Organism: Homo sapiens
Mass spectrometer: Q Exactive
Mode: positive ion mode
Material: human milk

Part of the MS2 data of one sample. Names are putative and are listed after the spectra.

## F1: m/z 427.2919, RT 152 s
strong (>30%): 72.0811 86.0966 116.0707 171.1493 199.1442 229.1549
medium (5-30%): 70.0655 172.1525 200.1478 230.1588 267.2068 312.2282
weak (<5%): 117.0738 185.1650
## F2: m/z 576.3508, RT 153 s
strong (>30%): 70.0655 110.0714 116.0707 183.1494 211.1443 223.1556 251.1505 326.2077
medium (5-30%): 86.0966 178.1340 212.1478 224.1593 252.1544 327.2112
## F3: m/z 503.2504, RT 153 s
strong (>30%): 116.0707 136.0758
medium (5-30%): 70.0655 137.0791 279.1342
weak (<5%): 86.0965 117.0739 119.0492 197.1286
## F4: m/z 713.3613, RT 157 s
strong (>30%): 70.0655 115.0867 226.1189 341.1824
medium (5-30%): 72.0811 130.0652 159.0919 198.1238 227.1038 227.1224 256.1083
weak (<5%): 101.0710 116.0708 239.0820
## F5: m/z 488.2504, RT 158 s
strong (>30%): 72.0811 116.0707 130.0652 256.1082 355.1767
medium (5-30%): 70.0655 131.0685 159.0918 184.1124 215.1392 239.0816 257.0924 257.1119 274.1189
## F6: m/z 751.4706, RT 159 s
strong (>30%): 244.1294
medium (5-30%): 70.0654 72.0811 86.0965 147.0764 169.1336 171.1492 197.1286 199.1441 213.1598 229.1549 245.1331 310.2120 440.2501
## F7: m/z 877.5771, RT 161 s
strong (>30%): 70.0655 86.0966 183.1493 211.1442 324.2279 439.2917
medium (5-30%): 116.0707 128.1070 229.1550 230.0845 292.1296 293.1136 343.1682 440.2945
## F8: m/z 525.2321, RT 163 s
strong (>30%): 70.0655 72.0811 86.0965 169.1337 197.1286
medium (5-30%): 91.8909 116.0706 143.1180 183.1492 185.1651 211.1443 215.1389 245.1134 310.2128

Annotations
F1 (427.2919): Ion C21H39N4O5+, likely [M+H]+ of C21H38N4O5; structure open.
Peaks:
- 312.2282: C16H30N3O3+
- 267.2068: C15H27N2O2+
- 229.1549: C11H21N2O3+
- 199.1442: C10H19N2O2+
- 171.1493: C9H19N2O+
- 116.0707: C5H10NO2+
- 86.0966: C5H12N+
- 72.0811: C4H10N+
- 70.0655: C4H8N+
Possible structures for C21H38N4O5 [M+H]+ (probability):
- 9% CC(C)CC(NC(=O)C(NC(=O)C(N)C(C)C)C(C)C)C(=O)N1CCCC1C(=O)O (in silico)
- 5% CCC(C)C(NC(=O)C(NC(=O)C(N)C(C)C)C(C)C)C(=O)N1CCCC1C(=O)O (in silico)
- 86% something else
F2 (576.3508): Ion C28H46N7O6+, likely [M+H]+ of C28H45N7O6; structure open.
Peaks:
- 326.2077: C16H28N3O4+
- 251.1505: C12H19N4O2+
- 223.1556: C11H19N4O+
- 211.1443: C11H19N2O2+
- 183.1494: C10H19N2O+
- 178.1340: C10H16N3+
- 116.0707: C5H10NO2+
- 110.0714: C5H8N3+
- 86.0966: C5H12N+
- 70.0655: C4H8N+
Possible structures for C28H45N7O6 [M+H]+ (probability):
- 30% CC(C)CC(NC(=O)C1CCCN1C(=O)C(CC(C)C)NC(=O)C(N)Cc1cnc[nH]1)C(=O)N1CCCC1C(=O)O
- 4% CC(C)CC(N)C(=O)NC(Cc1cnc[nH]1)C(=O)N1CCCC1C(=O)NC(CC(C)C)C(=O)N1CCCC1C(=O)O (in silico)
- 66% something else
F3 (503.2504): Ion C25H35N4O7+, likely [M+H]+ of C25H34N4O7; structure open. Class: Polypeptides.
Peaks:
- 279.1342: C14H19N2O4+
- 197.1286: C10H17N2O2+
- 136.0758: C8H10NO+
- 116.0707: C5H10NO2+
- 70.0655: C4H8N+
F4 (713.3613): Ion formula C34H49N8O9+; adduct and structure open. Class: Polypeptides.
Peaks:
- 341.1824: C15H25N4O5+
- 256.1083: C14H14N3O2+
- 239.0820: C14H11N2O2+
- 226.1189: C10H16N3O3+
- 198.1238: C9H16N3O2+
- 159.0919: C10H11N2+
- 130.0652: C9H8N+
- 116.0708: C5H10NO2+
- 115.0867: C5H11N2O+
- 101.0710: C4H9N2O+
- 72.0811: C4H10N+
- 70.0655: C4H8N+
F5 (488.2504): Ion C24H34N5O6+, likely [M+H]+ of C24H33N5O6; structure open. Class: Carboxylic acids and derivatives.
Peaks:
- 355.1767: C19H23N4O3+
- 274.1189: C14H16N3O3+
- 257.0924: C14H13N2O3+
- 256.1082: C14H14N3O2+
- 239.0816: C14H11N2O2+
- 215.1392: C10H19N2O3+
- 184.1124: C13H14N+
- 159.0918: C10H11N2+
- 130.0652: C9H8N+
- 116.0707: C5H10NO2+
- 72.0811: C4H10N+
- 70.0655: C4H8N+
Possible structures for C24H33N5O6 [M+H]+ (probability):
- 9% CC(C)C(NC(=O)C(CO)NC(=O)C(N)Cc1c[nH]c2ccccc12)C(=O)N1CCCC1C(=O)O (in silico)
- 3% CC(C)C(NC(=O)C(Cc1c[nH]c2ccccc12)NC(=O)C(N)CO)C(=O)N1CCCC1C(=O)O (in silico)
- 88% something else
F6 (751.4706): Ion C36H63N8O9+, likely [M+H]+ of C36H62N8O9; structure open. Class: Carboxylic acids and derivatives.
Peaks:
- 440.2501: C20H34N5O6+
- 310.2120: C16H28N3O3+
- 244.1294: C10H18N3O4+
- 229.1549: C11H21N2O3+
- 213.1598: C11H21N2O2+
- 199.1441: C10H19N2O2+
- 197.1286: C10H17N2O2+
- 171.1492: C9H19N2O+
- 169.1336: C9H17N2O+
- 147.0764: C5H11N2O3+
- 86.0965: C5H12N+
- 72.0811: C4H10N+
- 70.0654: C4H8N+
F7 (877.5771): Ion formula C44H77N8O10+; adduct and structure open. Class: Polypeptides.
Peaks:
- 343.1682: C8H23N8O7+
- 324.2279: C17H30N3O3+
- 293.1136: C14H17N2O5+
- 292.1296: C14H18N3O4+
- 229.1550: C11H21N2O3+
- 211.1442: C11H19N2O2+
- 183.1493: C10H19N2O+
- 128.1070: C7H14NO+
- 116.0707: C5H10NO2+
- 86.0966: C5H12N+
- 70.0655: C4H8N+
F8 (525.2321): Ion C25H34N4NaO7+, likely [M+Na]+ of C25H34N4O7; structure open. Class: Polypeptides. Another ion of the same compound would help confirm this.
Peaks:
- 310.2128: C16H28N3O3+
- 245.1134: C10H17N2O5+
- 215.1389: C10H19N2O3+
- 211.1443: C11H19N2O2+
- 197.1286: C10H17N2O2+
- 185.1651: C10H21N2O+
- 183.1492: C10H19N2O+
- 169.1337: C9H17N2O+
- 143.1180: C7H15N2O+
- 116.0706: C5H10NO2+
- 86.0965: C5H12N+
- 72.0811: C4H10N+
- 70.0655: C4H8N+
